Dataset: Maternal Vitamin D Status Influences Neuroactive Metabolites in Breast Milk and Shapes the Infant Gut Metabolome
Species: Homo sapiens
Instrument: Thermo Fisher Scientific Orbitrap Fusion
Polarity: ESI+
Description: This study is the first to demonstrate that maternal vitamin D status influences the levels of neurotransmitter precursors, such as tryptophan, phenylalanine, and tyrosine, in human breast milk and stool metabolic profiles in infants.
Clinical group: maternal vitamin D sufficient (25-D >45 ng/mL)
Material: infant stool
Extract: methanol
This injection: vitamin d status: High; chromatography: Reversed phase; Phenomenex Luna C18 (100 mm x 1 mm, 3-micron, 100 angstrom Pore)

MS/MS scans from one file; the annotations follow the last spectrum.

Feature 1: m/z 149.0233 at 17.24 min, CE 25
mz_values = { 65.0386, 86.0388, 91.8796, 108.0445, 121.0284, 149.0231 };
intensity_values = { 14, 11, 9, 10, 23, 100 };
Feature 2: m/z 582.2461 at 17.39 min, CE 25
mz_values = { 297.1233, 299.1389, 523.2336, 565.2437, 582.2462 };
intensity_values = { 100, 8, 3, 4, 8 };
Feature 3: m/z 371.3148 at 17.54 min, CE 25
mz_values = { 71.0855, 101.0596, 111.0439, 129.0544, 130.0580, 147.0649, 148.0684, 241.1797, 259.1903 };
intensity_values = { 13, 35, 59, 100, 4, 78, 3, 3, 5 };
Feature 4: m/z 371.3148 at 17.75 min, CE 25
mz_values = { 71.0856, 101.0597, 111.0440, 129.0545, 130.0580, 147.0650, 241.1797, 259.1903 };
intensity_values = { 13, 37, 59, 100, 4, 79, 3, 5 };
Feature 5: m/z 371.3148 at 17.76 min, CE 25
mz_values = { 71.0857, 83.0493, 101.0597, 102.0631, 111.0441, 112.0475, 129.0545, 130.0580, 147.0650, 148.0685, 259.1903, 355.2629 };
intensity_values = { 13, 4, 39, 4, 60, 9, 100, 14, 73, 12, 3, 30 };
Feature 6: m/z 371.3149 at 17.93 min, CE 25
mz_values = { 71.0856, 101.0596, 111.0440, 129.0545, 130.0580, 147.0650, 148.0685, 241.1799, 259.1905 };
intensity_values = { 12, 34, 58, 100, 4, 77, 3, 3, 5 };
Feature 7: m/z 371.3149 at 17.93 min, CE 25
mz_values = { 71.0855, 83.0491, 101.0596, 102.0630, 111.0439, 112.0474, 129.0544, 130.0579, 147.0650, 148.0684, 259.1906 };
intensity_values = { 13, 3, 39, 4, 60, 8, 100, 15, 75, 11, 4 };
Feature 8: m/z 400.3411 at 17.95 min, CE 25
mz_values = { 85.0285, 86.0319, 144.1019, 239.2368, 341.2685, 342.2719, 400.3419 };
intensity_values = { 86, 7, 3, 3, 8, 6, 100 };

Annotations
1 (149.0233): Ion formula C8H5O3+; adduct and structure open.
Fragment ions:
65.0386 C5H5+ loss of C3O3
121.0284 C7H5O2+ loss of CO
149.0231 C8H5O3+ precursor
2 (582.2461): No annotation.
3 (371.3148): Neutral formula C22H42O4 ([M+H]+); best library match Di(2-ethylhexyl) adipate, SMILES CCCCC(CC)COC(=O)CCCCC(=O)OCC(CC)CCCC.
Fragment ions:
71.0855 C5H11+
101.0596 C5H9O2+
111.0439 C6H7O2+
129.0544 C6H9O3+
147.0649 C6H11O4+
241.1797 C14H25O3+ (piece *C(=O)CCCCC(=O)OCC(CC)CCCC)
259.1903 C14H27O4+ (piece *OC(=O)CCCCC(=O)OCC(CC)CCCC)
4 (371.3148): Putatively Di(2-ethylhexyl) adipate (C22H42O4, [M+H]+): CCCCC(CC)COC(=O)CCCCC(=O)OCC(CC)CCCC.
Fragment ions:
71.0856 C5H11+
101.0597 C5H9O2+
111.0440 C6H7O2+
129.0545 C6H9O3+
147.0650 C6H11O4+
241.1797 C14H25O3+ (piece *C(=O)CCCCC(=O)OCC(CC)CCCC)
259.1903 C14H27O4+ (piece *OC(=O)CCCCC(=O)OCC(CC)CCCC)
5 (371.3148): [M+H]+ of C22H42O4. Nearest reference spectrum Di(2-ethylhexyl) adipate, CCCCC(CC)COC(=O)CCCCC(=O)OCC(CC)CCCC; the fit is partial, so an isomer is as likely.
Fragment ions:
71.0857 C5H11+
83.0493 C5H7O+
101.0597 C5H9O2+
111.0441 C6H7O2+
129.0545 C6H9O3+
147.0650 C6H11O4+
259.1903 C14H27O4+
6 (371.3149): [M+H]+, C22H42O4, CCCCC(CC)COC(=O)CCCCC(=O)OCC(CC)CCCC, Di(2-ethylhexyl) adipate [level 2].
Fragment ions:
71.0856 C5H11+
101.0596 C5H9O2+
111.0440 C6H7O2+
129.0545 C6H9O3+
147.0650 C6H11O4+
241.1799 C14H25O3+ (piece *C(=O)CCCCC(=O)OCC(CC)CCCC)
259.1905 C14H27O4+ (piece *OC(=O)CCCCC(=O)OCC(CC)CCCC)
7 (371.3149): C22H42O4, seen as [M+H]+. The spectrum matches Di(2-ethylhexyl) adipate, C(CC)CC(CC)COC(=O)CCCCC(=O)OCC(CC)CCCC (MSI level 2).
Fragment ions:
71.0855 C5H11+
83.0491 C5H7O+
101.0596 C5H9O2+
111.0439 C6H7O2+
129.0544 C6H9O3+
147.0650 C6H11O4+
259.1906 C14H27O4+ (piece *OC(=O)CCCCC(=O)OCC(CC)CCCC)
8 (400.3411): Level 3: CAR 16:0 | C23H45NO4 | [M+H]+. Branching and the place of the chain on the backbone are not determined.
Fragment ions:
85.0285 C4H5O2+
341.2685 C20H37O4+ loss of C3H9N
400.3419 C23H46NO4+ precursor
